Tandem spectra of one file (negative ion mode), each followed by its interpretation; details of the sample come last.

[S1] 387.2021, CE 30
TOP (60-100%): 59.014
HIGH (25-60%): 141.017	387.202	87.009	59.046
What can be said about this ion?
Ion formula C19H31O8-; adduct and structure open. Estimated probability 0.91. Retention 28 s.
Fragment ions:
  387.202 = C19H31O8- precursor
  87.009 = C3H3O3-
  59.014 = C2H3O2-

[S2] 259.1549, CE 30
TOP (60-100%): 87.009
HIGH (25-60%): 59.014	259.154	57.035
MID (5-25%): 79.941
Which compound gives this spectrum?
Ion formula C13H23O5-; adduct and structure open. Estimated probability 0.98. Retention 28 s.
Fragment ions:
  259.154 = C13H23O5- precursor
  87.009 = C3H3O3-
  59.014 = C2H3O2-
  57.035 = C3H5O-

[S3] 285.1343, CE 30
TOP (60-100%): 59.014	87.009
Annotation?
Ion formula C14H21O6-; adduct and structure open. Estimated probability 0.98. Retention 28 s.
Fragment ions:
  87.009 = C3H3O3-
  59.014 = C2H3O2-

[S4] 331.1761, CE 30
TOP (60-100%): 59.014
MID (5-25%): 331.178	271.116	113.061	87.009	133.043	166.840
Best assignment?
Ion formula C16H27O7-; adduct and structure open. Estimated probability 0.98. Retention 29 s.
Fragment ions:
  331.178 = C16H27O7- precursor
  113.061 = C6H9O2-
  87.009 = C3H3O3-
  59.014 = C2H3O2-

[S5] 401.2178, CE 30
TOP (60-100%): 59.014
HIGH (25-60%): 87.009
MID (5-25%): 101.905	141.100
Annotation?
Ion formula C20H33O8-; adduct and structure open. Estimated probability 1.00. Retention 30 s.
Fragment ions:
  87.009 = C3H3O3-
  59.014 = C2H3O2-

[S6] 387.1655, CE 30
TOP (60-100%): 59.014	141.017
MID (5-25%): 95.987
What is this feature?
Ion formula C18H27O9-; adduct and structure open. Estimated probability 0.91. Retention 30 s.
Fragment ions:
  59.014 = C2H3O2-

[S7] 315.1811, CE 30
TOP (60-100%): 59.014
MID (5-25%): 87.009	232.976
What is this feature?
Ion formula C16H27O6-; adduct and structure open. Estimated probability 0.93. Retention 31 s.
Fragment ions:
  87.009 = C3H3O3-
  59.014 = C2H3O2-

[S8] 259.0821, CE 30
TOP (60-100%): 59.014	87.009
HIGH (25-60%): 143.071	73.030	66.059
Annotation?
Ion formula C11H15O7-; adduct and structure open. Estimated probability 0.99. Retention 31 s.
Fragment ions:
  143.071 = C7H11O3-
  87.009 = C3H3O3-
  73.030 = C3H5O2-
  59.014 = C2H3O2-

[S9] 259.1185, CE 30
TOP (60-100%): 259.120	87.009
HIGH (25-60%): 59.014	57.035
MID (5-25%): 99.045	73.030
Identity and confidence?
Ion formula C12H19O6-; adduct and structure open. Estimated probability 1.00. Retention 32 s.
Fragment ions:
  259.120 = C12H19O6- precursor
  99.045 = C5H7O2-
  87.009 = C3H3O3-
  73.030 = C3H5O2-
  59.014 = C2H3O2-
  57.035 = C3H5O-

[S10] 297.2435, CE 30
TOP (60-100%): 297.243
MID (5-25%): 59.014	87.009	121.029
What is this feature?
Ion formula C18H33O3-; adduct and structure open. Estimated probability 0.97. Retention 32 s.
Fragment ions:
  297.243 = C18H33O3- precursor
  87.009 = C3H3O3-
  59.014 = C2H3O2-

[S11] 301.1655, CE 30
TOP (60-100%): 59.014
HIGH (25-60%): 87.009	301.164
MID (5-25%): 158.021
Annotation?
Ion formula C15H25O6-; adduct and structure open. Estimated probability 0.96. Retention 32 s.
Fragment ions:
  301.164 = C15H25O6- precursor
  158.021 = C6H6O5-•
  87.009 = C3H3O3-
  59.014 = C2H3O2-

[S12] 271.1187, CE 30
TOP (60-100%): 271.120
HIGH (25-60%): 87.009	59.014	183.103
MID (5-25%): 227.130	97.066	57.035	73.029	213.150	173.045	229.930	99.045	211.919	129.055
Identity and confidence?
Ion formula C13H19O6-; adduct and structure open. Estimated probability 0.98. Retention 33 s.
Fragment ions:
  271.120 = C13H19O6- precursor
  227.130 = C12H19O4-
  183.103 = C10H15O3-
  173.045 = C7H9O5-
  129.055 = C6H9O3-
  99.045 = C5H7O2-
  97.066 = C6H9O-
  87.009 = C3H3O3-
  73.029 = C3H5O2-
  59.014 = C2H3O2-
  57.035 = C3H5O-

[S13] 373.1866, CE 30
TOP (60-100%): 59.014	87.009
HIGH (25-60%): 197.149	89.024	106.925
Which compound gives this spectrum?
Ion formula C18H29O8-; adduct and structure open. Estimated probability 0.92. Retention 33 s.
Fragment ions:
  89.024 = C3H5O3-
  87.009 = C3H3O3-
  59.014 = C2H3O2-

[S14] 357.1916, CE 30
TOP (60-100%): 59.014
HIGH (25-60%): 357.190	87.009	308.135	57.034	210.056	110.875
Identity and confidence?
Ion formula C18H29O7-; adduct and structure open. Estimated probability 0.99. Retention 33 s.
Fragment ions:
  357.190 = C18H29O7- precursor
  87.009 = C3H3O3-
  59.014 = C2H3O2-
  57.034 = C3H5O-

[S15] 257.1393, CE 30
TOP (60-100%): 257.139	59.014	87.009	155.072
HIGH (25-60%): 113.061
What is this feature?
Ion formula C13H21O5-; adduct and structure open. Estimated probability 0.99. Retention 33 s.
Fragment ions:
  257.139 = C13H21O5- precursor
  155.072 = C8H11O3-
  113.061 = C6H9O2-
  87.009 = C3H3O3-
  59.014 = C2H3O2-

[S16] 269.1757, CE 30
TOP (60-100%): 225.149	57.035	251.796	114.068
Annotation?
Ion formula C15H25O4-; adduct and structure open. Estimated probability 0.95. Retention 34 s.
Fragment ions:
  225.149 = C13H21O3-
  57.035 = C3H5O-

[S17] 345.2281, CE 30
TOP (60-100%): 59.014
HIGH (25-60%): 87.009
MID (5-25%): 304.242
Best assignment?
Ion formula C18H33O6-; adduct and structure open. Estimated probability 0.91. Retention 34 s.
Fragment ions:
  87.009 = C3H3O3-
  59.014 = C2H3O2-

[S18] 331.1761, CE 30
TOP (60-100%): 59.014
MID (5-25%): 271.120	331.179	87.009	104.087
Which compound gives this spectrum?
Ion formula C16H27O7-; adduct and structure open. Estimated probability 0.98. Retention 35 s.
Fragment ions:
  331.179 = C16H27O7- precursor
  87.009 = C3H3O3-
  59.014 = C2H3O2-

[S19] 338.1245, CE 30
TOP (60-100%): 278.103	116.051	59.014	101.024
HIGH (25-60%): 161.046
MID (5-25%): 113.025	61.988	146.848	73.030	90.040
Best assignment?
Ion formula C16H20NO7-; adduct and structure open. Estimated probability 0.96. Retention 37 s.
Fragment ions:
  278.103 = C14H16NO5-
  161.046 = C6H9O5-
  116.051 = C8H6N-
  113.025 = C5H5O3-
  101.024 = C4H5O3-
  73.030 = C3H5O2-
  59.014 = C2H3O2-

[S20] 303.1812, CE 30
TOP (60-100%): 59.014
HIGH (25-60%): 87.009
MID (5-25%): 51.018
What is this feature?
Ion formula C15H27O6-; adduct and structure open. Estimated probability 0.92. Retention 38 s.
Fragment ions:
  87.009 = C3H3O3-
  59.014 = C2H3O2-

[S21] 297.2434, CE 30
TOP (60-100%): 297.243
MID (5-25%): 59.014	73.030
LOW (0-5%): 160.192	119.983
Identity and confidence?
Ion formula C18H33O3-; adduct and structure open. Estimated probability 0.97. Retention 38 s.
Fragment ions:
  297.243 = C18H33O3- precursor
  73.030 = C3H5O2-
  59.014 = C2H3O2-

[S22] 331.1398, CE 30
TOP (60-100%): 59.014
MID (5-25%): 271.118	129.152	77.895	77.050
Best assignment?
Ion formula C15H23O8-; adduct and structure open. Estimated probability 0.98. Retention 38 s.
Fragment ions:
  271.118 = C13H19O6-
  59.014 = C2H3O2-

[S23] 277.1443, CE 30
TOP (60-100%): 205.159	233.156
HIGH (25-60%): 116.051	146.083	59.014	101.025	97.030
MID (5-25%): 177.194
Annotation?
Ion formula C16H21O4-; adduct and structure open. Estimated probability 0.91. Retention 39 s.
Possible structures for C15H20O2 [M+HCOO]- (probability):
  C=C1C(=O)OC2CC3(C)CCCC(=C)C3CC12 (0.07)
  Frullanolide, C=C1C(=O)OC2C3=C(C)CCCC3(C)CCC12 (0.04)
  other (0.89)
Fragment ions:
  233.156 = C15H21O2-
  205.159 = C14H21O-
  101.025 = C4H5O3-
  97.030 = C5H5O2-
  59.014 = C2H3O2-

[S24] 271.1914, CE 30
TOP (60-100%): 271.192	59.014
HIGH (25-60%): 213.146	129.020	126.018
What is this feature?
Ion formula C15H27O4-; adduct and structure open. Estimated probability 0.97. Retention 39 s.
Fragment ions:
  271.192 = C15H27O4- precursor
  129.020 = C5H5O4-
  59.014 = C2H3O2-

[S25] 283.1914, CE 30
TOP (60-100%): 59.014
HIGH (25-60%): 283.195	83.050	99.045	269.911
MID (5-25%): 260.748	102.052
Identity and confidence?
Ion C16H27O4-, likely [M-H]- of C16H28O4; structure open. Estimated probability 0.92. Retention 42 s.
Fragment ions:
  99.045 = C5H7O2-
  83.050 = C5H7O-
  59.014 = C2H3O2-

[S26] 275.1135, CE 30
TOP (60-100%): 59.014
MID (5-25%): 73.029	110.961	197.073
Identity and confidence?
Ion formula C12H19O7-; adduct and structure open. Estimated probability 0.94. Retention 43 s.
Fragment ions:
  73.029 = C3H5O2-
  59.014 = C2H3O2-

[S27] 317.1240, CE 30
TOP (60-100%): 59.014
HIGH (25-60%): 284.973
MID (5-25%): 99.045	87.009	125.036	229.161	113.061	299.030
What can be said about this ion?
Ion formula C14H21O8-; adduct and structure open. Estimated probability 0.98. Retention 43 s.
Fragment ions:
  113.061 = C6H9O2-
  99.045 = C5H7O2-
  87.009 = C3H3O3-
  59.014 = C2H3O2-

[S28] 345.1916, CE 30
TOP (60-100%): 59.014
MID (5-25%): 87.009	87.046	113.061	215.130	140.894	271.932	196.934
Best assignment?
Ion formula C17H29O7-; adduct and structure open. Estimated probability 0.97. Retention 43 s.
Fragment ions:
  113.061 = C6H9O2-
  87.046 = C4H7O2-
  87.009 = C3H3O3-
  59.014 = C2H3O2-

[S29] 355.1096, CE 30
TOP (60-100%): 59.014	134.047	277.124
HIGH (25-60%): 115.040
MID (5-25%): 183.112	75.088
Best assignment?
Ion C13H24ClN2O5S-, likely [M+Cl]- of C13H24N2O5S; structure open. Class: Carboxylic acids and derivatives. Another ion of the same compound would help confirm this. Estimated probability 0.93. Retention 44 s.
Fragment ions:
  277.124 = C11H21N2O4S-
  115.040 = C5H7O3-
  59.014 = C2H3O2-

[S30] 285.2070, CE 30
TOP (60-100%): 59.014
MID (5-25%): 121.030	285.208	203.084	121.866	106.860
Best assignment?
Ion formula C16H29O4-; adduct and structure open. Estimated probability 0.97. Retention 45 s.
Fragment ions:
  285.208 = C16H29O4- precursor
  121.030 = C7H5O2-
  59.014 = C2H3O2-

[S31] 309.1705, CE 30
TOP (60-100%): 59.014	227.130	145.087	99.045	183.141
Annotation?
Ion formula C17H25O5-; adduct and structure open. Estimated probability 0.93. Retention 45 s.
Fragment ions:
  227.130 = C12H19O4-
  145.087 = C7H13O3-
  99.045 = C5H7O2-
  59.014 = C2H3O2-

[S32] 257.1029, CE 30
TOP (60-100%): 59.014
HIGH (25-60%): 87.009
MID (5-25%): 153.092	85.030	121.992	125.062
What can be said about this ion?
Ion formula C12H17O6-; adduct and structure open. Estimated probability 0.98. Retention 46 s.
Fragment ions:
  153.092 = C9H13O2-
  87.009 = C3H3O3-
  85.030 = C4H5O2-
  59.014 = C2H3O2-

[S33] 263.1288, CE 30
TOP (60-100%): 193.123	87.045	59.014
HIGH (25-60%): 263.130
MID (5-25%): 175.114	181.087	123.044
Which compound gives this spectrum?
Ion formula C15H19O4-; adduct and structure open. Estimated probability 0.99. Retention 46 s.
Fragment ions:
  263.130 = C15H19O4- precursor
  193.123 = C12H17O2-
  181.087 = C10H13O3-
  175.114 = C12H15O-
  87.045 = C4H7O2-
  59.014 = C2H3O2-

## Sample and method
Species: Caenorhabditis elegans
Instrument: Thermo Orbitrap ID-X Tribrid
Preparation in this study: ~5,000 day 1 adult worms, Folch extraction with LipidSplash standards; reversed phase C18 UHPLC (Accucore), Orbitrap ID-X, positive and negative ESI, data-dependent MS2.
Sample metadata: genotype: osm-8(dr170) ptr-23(dr180) double mutant; method: negative mode lipidomics, C18; medium: NGM plates with OP50, 51 mM NaCl; material: whole worms (day 1 adults); time: day 1 adult
Study: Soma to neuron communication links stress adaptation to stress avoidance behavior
